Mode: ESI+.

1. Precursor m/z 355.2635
355.263,100% [precursor] / 159.116,37% [C12H15+ (C12H20O2 lost)] / 145.102,13% [C11H13+] / 133.101,12% [C10H13+] / 161.133,11% [C12H17+ (C12H18O2 lost)] / 173.133,10% [C13H17+ (C11H18O2 lost)]
105.070,10% [C8H9+] / 147.116,9% [C11H15+] / 337.250,9% / 95.085,9% [C7H11+] / 81.070,8% [C6H9+] / 213.163,8% [C16H21+ (C8H14O2 lost)]
199.149,7% [C15H19+ (C9H16O2 lost)] / 121.101,7% [C9H13+] / 295.241,7% [C22H31+ (C2H4O2 lost)] / 107.085,6% [C8H11+] / 93.070,6% [C7H9+] / 131.085,6% [C10H11+]
148.131,6% / 333.966,5% / 141.918,5% / 218.869,5% / 185.132,5% [C14H17+ (C10H18O2 lost)]
Which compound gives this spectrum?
Ion formula C24H35O2+; adduct and structure open. Class: Steroids and steroid derivatives. (p = 1.00). Elutes at 268 s.

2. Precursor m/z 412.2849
337.253,100% [C24H33O+ (C2H5NO2 lost)] / 412.285,81% [precursor] / 319.242,62% [C24H31+ (C2H7NO3 lost)] / 76.040,61% [C2H6NO2+] / 209.133,48% [C16H17+] / 158.082,34% [C7H12NO3+]
227.144,31% [C16H19O+ (C10H19NO2 lost)] / 213.163,27% [C16H21+ (C10H17NO3 lost)] / 199.148,22% [C15H19+] / 227.179,20% [C17H23+ (C9H15NO3 lost)] / 159.117,19% [C12H15+] / 211.148,18% [C16H19+]
107.086,16% [C8H11+] / 81.070,15% [C6H9+] / 145.101,14% [C11H13+] / 157.101,14% [C12H13+] / 223.148,14% [C17H19+ (C9H19NO3 lost)] / 95.086,13% [C7H11+]
147.117,13% [C11H15+] / 295.242,13% [C22H31+ (C4H7NO3 lost)] / 225.164,13% [C17H21+ (C9H17NO3 lost)] / 105.070,12% [C8H9+] / 133.101,12% [C10H13+] / 338.257,12%
119.085,12% [C9H11+] / 171.117,11% [C13H15+] / 183.116,11% [C14H15+] / 241.195,10% [C18H25+ (C8H13NO3 lost)]
What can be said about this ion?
Ion formula C26H38NO3+; adduct and structure open. Class: Steroids and steroid derivatives. (p = 0.99). Elutes at 269 s.

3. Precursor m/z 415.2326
125.096,100% [C8H13O+] / 97.101,90% [C7H13+] / 189.112,76% [C9H17O4+] / 83.086,29% [C6H11+] / 227.128,28% [C12H19O4+ (C9H16O4 lost)] / 415.232,27% [precursor]
107.085,24% [C8H11+] / 55.055,24% [C4H7+] / 81.070,19% [C6H9+] / 135.080,8% [C9H11O+] / 69.070,7% [C5H9+] / 76.039,7%
93.070,6% [C7H9+] / 153.091,6% [C9H13O2+] / 159.117,6% [C12H15+] / 126.099,5% / 143.106,5% [C8H15O2+] / 161.133,5% [C12H17+]
79.055,5% [C6H7+] / 171.101,4% [C9H15O3+] / 201.165,4% / 119.152,4% / 189.163,4% / 158.082,4%
135.117,4% / 67.054,4% / 178.133,3% / 69.034,3%
Which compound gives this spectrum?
Ion formula C21H35O8+; adduct and structure open. (p = 0.94). Elutes at 273 s.

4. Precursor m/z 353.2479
353.249,100% [precursor] / 235.148,46% [C18H19+ (C6H14O2 lost)] / 335.238,34% [C24H31O+ (H2O lost)] / 317.227,29% [C24H29+ (2 H2O lost)] / 143.085,16% [C11H11+] / 271.169,15% [C18H23O2+ (C6H10 lost)]
245.154,13% [C16H21O2+ (C8H12 lost)] / 253.159,13% [C18H21O+ (C6H12O lost)] / 297.184,11% [C20H25O2+ (C4H8 lost)] / 285.185,10% [C19H25O2+ (C5H8 lost)] / 225.165,9% / 83.086,8% [C6H11+]
119.086,8% [C9H11+] / 146.952,7% / 227.142,7% [C16H19O+ (C8H14O lost)] / 307.243,7% / 146.104,7% / 152.193,6%
105.970,6% / 76.973,6% / 123.080,6% [C8H11O+]
Which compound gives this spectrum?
Ion formula probably C24H33O2+. (p = 0.80). Elutes at 277 s.

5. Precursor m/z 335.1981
105.070,100% [C8H9+] / 335.197,70% [precursor] / 243.135,9% [C12H15N6+ (C7H8 lost)]
Identity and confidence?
C19H23N6+; most likely C19H22N6 as [M+H]+. No structure assigned. (p = 0.96). Elutes at 278 s.
Possible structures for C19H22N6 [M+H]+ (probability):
2-N,4-N-bis(2-phenylethyl)-1,3,5-triazine-2,4,6-triamine, Nc1nc(NCCc2ccccc2)nc(NCCc2ccccc2)n1 5%
Cc1ccccc1CNc1nc(N)nc(NCc2ccccc2C)n1 (in silico) 5%
Cc1ccc(CNc2nc(N)nc(NCc3ccc(C)cc3)n2)cc1 (in silico) 3%
other 87%

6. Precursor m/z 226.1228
91.054,100% [C7H7+ (C8H9NO lost)] / 226.122,14% [precursor] / 181.102,11% [C14H13+ (CH3NO lost)] / 148.076,11% [C9H10NO+ (C6H6 lost)]
Best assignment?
C15H16NO+; most likely C15H15NO as [M+H]+. No structure assigned. (p = 0.99). Elutes at 303 s.
Possible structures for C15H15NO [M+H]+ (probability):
N,N-dibenzylformamide, O=CN(Cc1ccccc1)Cc1ccccc1 35%
N-Benzyl-2-phenylacetamide, O=C(Cc1ccccc1)NCc1ccccc1 12%
other 53%

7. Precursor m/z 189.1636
189.164,100% [precursor] / 133.101,28% [C10H13+ (C4H8 lost)] / 149.024,26% / 95.085,25% [C7H11+ (C7H10 lost)] / 107.085,23% [C8H11+ (C6H10 lost)] / 147.117,20% [C11H15+ (C3H6 lost)]
81.070,18% [C6H9+ (C8H12 lost)] / 161.133,9% [C12H17+ (C2H4 lost)] / 119.085,8% [C9H11+ (C5H10 lost)] / 148.039,7% / 93.070,7% [C7H9+ (C7H12 lost)] / 105.070,5% [C8H9+ (C6H12 lost)]
130.835,5% / 166.988,5% / 69.020,4%
Annotation?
Ion formula C14H21+; adduct and structure open. (p = 1.00). Elutes at 306 s.

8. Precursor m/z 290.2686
290.269,100% [precursor] / 242.248,39% [C15H32NO+ (CH4O2 lost)] / 88.076,10% [C4H10NO+] / 122.081,9% [C4H12NO3+ (C12H24 lost)] / 74.060,8% [C3H8NO+] / 56.050,3% [C3H6N+]
57.070,3% [C4H9+] / 58.066,3% [C3H8N+] / 71.086,2% [C5H11+] / 118.086,2% [C5H12NO2+ (C11H24O lost)] / 272.258,2% [C16H34NO2+ (H2O lost)] / 72.893,1%
Identity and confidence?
C16H36NO3+; most likely C16H35NO3 as [M+H]+. No structure assigned. Class: Organonitrogen compounds. (p = 0.89). Elutes at 307 s.
Possible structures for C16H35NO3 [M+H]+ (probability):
N,N-bis(2-hydroxyethyl)dodecan-1-amine oxide, CCCCCCCCCCCC[N+]([O-])(CCO)CCO 49%
other 51%

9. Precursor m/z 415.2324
125.096,100% [C8H13O+] / 97.101,89% [C7H13+] / 189.112,70% [C9H17O4+] / 227.128,38% [C12H19O4+ (C9H16O4 lost)] / 83.086,16% [C6H11+] / 55.055,16% [C4H7+]
81.070,12% [C6H9+] / 415.231,12% [precursor] / 107.085,9% [C8H11+] / 410.097,9% / 67.055,8% [C5H7+] / 135.081,8% [C9H11O+]
345.998,8% / 109.996,6% / 60.082,6%
Which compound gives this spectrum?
Ion formula C21H35O8+; adduct and structure open. (p = 0.94). Elutes at 323 s.

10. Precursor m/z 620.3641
227.128,100% [C12H19O4+] / 125.096,57% [C8H13O+] / 189.112,50% [C9H17O4+] / 415.233,49% [C21H35O8+] / 97.101,37% [C7H13+] / 397.224,36%
153.091,14% [C9H13O2+] / 107.085,6% [C8H11+] / 245.137,6% / 171.101,6% [C9H15O3+] / 67.055,5% [C5H7+] / 55.055,5% [C4H7+]
83.086,5% [C6H11+] / 416.234,4% / 228.131,4% / 585.325,4% [C30H49O11+ (H2O + NH3 lost)] / 143.106,4% / 502.352,4%
549.306,3%
Best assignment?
Ion formula probably C30H54NO12+. Elutes at 336 s.

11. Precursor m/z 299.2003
253.195,100% [C19H25+ (CH2O2 lost)] / 211.147,56% [C16H19+ (C4H8O2 lost)] / 112.100,55% / 254.200,18% / 155.086,15% [C12H11+ (C8H16O2 lost)] / 159.116,11% [C12H15+ (C8H12O2 lost)]
197.890,11% / 253.880,11% / 299.200,9% [precursor] / 286.716,8% / 70.065,8% / 95.085,7% [C7H11+]
81.082,7%
What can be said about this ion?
Ion formula C20H27O2+; adduct and structure open. (p = 0.94). Elutes at 356 s.
Possible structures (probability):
CC(C)c1ccc2c(c1)CC1OC(=O)C3(C)CCCC2(C)C13 as [M+H]+ 13%
CC(C)c1ccc2c(c1)CCC1C3(C)CCCC21C(=O)OC3 as [M+H]+ (in silico) 7%
CC(C)c1ccc2c(c1)C(O)CC1C(C)(C(=O)O)CCCC21C as [M+H-H2O]+ 6%
CC(C)c1ccc2c(c1)CC=C1C(C)(C(=O)O)CCCC12C as [M+H]+ 3%
other 71%

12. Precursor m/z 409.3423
84.081,100% [C5H10N+] / 409.344,17% [precursor] / 130.086,14% [C6H12NO2+] / 69.034,9% [C4H5O+] / 147.113,7% [C6H15N2O2+] / 346.311,6% [C23H40NO+ (CH5NO2 lost)]
What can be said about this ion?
C24H45N2O3+; most likely C24H44N2O3 as [M+H]+. No structure assigned. Class: Carboxylic acids and derivatives. (p = 0.99). Elutes at 357 s.

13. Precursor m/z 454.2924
313.274,100% [C19H37O3+ (C2H8NO4P lost)] / 81.070,11% [C6H9+] / 57.070,10% [C4H9+] / 448.710,10% / 431.191,9% / 298.296,8%
350.345,8% / 175.112,8% [C12H15O+] / 314.275,8% / 95.085,7% [C7H11+] / 298.208,7% / 262.909,7%
121.940,7%
What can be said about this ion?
Lipid: LPE 16:0 (C21H44NO7P, [M+H]+). Elutes at 365 s.

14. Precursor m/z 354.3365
97.101,100% [C7H13+] / 83.086,80% [C6H11+] / 69.070,75% [C5H9+] / 95.085,63% [C7H11+] / 71.086,56% [C5H11+] / 81.070,53% [C6H9+]
111.117,49% [C8H15+] / 57.070,49% [C4H9+] / 109.101,34% [C8H13+] / 67.055,24% [C5H7+] / 55.055,23% [C4H7+] / 123.117,21% [C9H15+]
319.299,10% [C22H39O+ (H2O + NH3 lost)] / 301.288,10% [C22H37+ (2 H2O + NH3 lost)] / 85.101,10% [C6H13+] / 133.101,9% [C10H13+] / 354.335,9% [precursor] / 135.117,9% [C10H15+]
121.101,9% [C9H13+] / 147.117,9% [C11H15+] / 149.132,7% [C11H17+] / 165.128,7% [C11H17O+ (C11H27NO lost)] / 93.070,7% [C7H9+] / 99.080,7% [C6H11O+]
263.237,7% / 161.132,6% [C12H17+ (C10H27NO2 lost)] / 107.086,6% [C8H11+] / 125.096,6% [C8H13O+]
Annotation?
Ion formula C22H44NO2+; adduct and structure open. Class: Fatty Acyls. (p = 1.00). Elutes at 396 s.

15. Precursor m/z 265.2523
265.253,100% [precursor] / 83.086,71% [C6H11+ (C12H22O lost)] / 69.070,69% [C5H9+ (C13H24O lost)] / 95.086,68% [C7H11+ (C11H22O lost)] / 97.101,62% [C7H13+ (C11H20O lost)] / 247.242,45% [C18H31+ (H2O lost)]
121.101,38% [C9H13+ (C9H20O lost)] / 109.101,37% [C8H13+ (C10H20O lost)] / 135.117,37% [C10H15+ (C8H18O lost)] / 81.070,37% [C6H9+ (C12H24O lost)] / 111.117,27% [C8H15+ (C10H18O lost)] / 67.055,23% [C5H7+ (C13H26O lost)]
149.132,22% [C11H17+ (C7H16O lost)] / 57.070,21% [C4H9+] / 55.055,21% [C4H7+] / 107.086,17% [C8H11+ (C10H22O lost)] / 123.117,10% [C9H15+ (C9H18O lost)] / 71.086,10% [C5H11+ (C13H22O lost)]
163.148,10% [C12H19+ (C6H14O lost)] / 111.081,8% [C7H11O+ (C11H22 lost)] / 93.070,7% [C7H9+ (C11H24O lost)] / 71.049,6% [C4H7O+ (C14H26 lost)] / 79.054,6% [C6H7+ (C12H26O lost)] / 85.101,5% [C6H13+ (C12H20O lost)]
177.164,5% [C13H21+ (C5H12O lost)] / 122.104,5% / 125.132,5% [C9H17+ (C9H16O lost)] / 137.132,5% [C10H17+ (C8H16O lost)]
Identity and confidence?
Ion formula C18H33O+; adduct and structure open. Class: Fatty Acyls. (p = 1.00). Elutes at 468 s.

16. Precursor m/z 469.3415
188.071,100% [C11H10NO2+] / 205.098,23% [C11H13N2O2+] / 159.091,23% [C10H11N2+] / 146.060,10% [C9H8NO+] / 329.397,7% / 76.874,5%
Which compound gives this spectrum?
C29H45N2O3+; most likely C29H44N2O3 as [M+H]+. No structure assigned. Class: Carboxylic acids and derivatives. (p = 0.98). Elutes at 484 s.

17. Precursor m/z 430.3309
120.081,100% [C8H10N+] / 166.086,88% [C9H12NO2+] / 389.973,12% / 301.994,9% / 291.971,8% / 132.004,8%
Annotation?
Ion formula C27H44NO3+; adduct and structure open. (p = 0.97). Elutes at 497 s.

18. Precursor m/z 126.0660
84.044,100% [C4H6NO+ (CH2N2 lost)] / 84.056,61% [C3H6N3+ (C2H2O lost)] / 126.066,39% [precursor] / 85.047,9% / 57.935,9% / 83.060,9% [C4H7N2+ (HNCO lost)]
116.972,8% / 59.061,6% [C2H7N2+ (C3HNO lost)] / 97.076,6% / 107.060,5% / 69.045,5% [C3H5N2+ (C2H3NO lost)] / 84.081,5%
102.949,5% / 102.956,4% / 85.076,4% / 84.946,4% / 85.059,4% / 118.967,3%
Which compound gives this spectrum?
C5H8N3O+; most likely C5H7N3O as [M+H]+. No structure assigned. (p = 0.96). Elutes at 705 s.
Possible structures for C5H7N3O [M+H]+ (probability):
2-amino-4-hydroxy-6-methylpyrimidine, Cc1cc(O)nc(N)n1 43%
other 57%

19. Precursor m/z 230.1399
230.140,100% [precursor] / 148.087,18% [C8H10N3+ (C4H6N2 lost)] / 189.113,10% [C10H13N4+ (C2H3N lost)] / 124.087,7% [C6H10N3+ (C6H6N2 lost)] / 213.113,6% [C12H13N4+ (NH3 lost)] / 107.060,3% [C6H7N2+ (C6H9N3 lost)]
149.082,2% [C7H9N4+ (C5H7N lost)] / 82.065,2% [C5H8N+ (C7H8N4 lost)] / 58.066,2% [C3H8N+ (C9H8N4 lost)] / 172.087,2% [C10H10N3+ (C2H6N2 lost)] / 148.977,1% / 149.071,1%
171.993,1%
Annotation?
Ion formula C12H16N5+; adduct and structure open. Class: Diazines. (p = 1.00). Elutes at 708 s.

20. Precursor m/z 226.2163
226.217,100% [precursor] / 184.206,40% [C12H26N+ (C2H2O lost)] / 97.101,29% [C7H13+ (C7H15NO lost)] / 69.070,27% [C5H9+ (C9H19NO lost)] / 83.086,24% [C6H11+ (C8H17NO lost)] / 203.904,24%
60.045,22% [C2H6NO+ (C12H22 lost)] / 220.884,17% / 111.117,17% [C8H15+ (C6H13NO lost)] / 180.888,16% / 220.907,15% / 55.055,13% [C4H7+ (C10H21NO lost)]
215.901,12% / 157.973,6% / 221.885,6% / 202.972,5% / 197.891,5% / 71.086,5% [C5H11+ (C9H17NO lost)]
57.070,4% [C4H9+ (C10H19NO lost)] / 72.938,4% / 155.956,3% / 90.977,3% / 208.880,3% / 85.101,3% [C6H13+ (C8H15NO lost)]
167.180,3% [C12H23+ (C2H5NO lost)] / 161.970,3% / 66.933,3% / 56.050,2% [C3H6N+ (C11H22O lost)]
Which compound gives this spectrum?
Ion formula C14H28NO+; adduct and structure open. (p = 1.00). Elutes at 710 s.

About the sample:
Organism: Rattus norvegicus
Mass spectrometer: Q Exactive
Study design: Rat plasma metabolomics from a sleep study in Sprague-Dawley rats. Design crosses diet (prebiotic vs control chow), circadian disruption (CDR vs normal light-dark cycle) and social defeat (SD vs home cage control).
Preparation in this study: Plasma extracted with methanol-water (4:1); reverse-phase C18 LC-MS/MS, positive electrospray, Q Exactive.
Extract: methanol-water (4:1)
Time: day 60
Material: blood plasma
Treatment: prebiotic diet
Strain: Sprague-Dawley
Latitude and longitude as deposited: 40.10 N, 102.50 W
Method: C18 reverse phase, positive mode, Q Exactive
Light cycle: normal light-dark
Data set: ONR Primary - Rat - plasma
Tags: GNPS, ONR, sleep, metabolomics
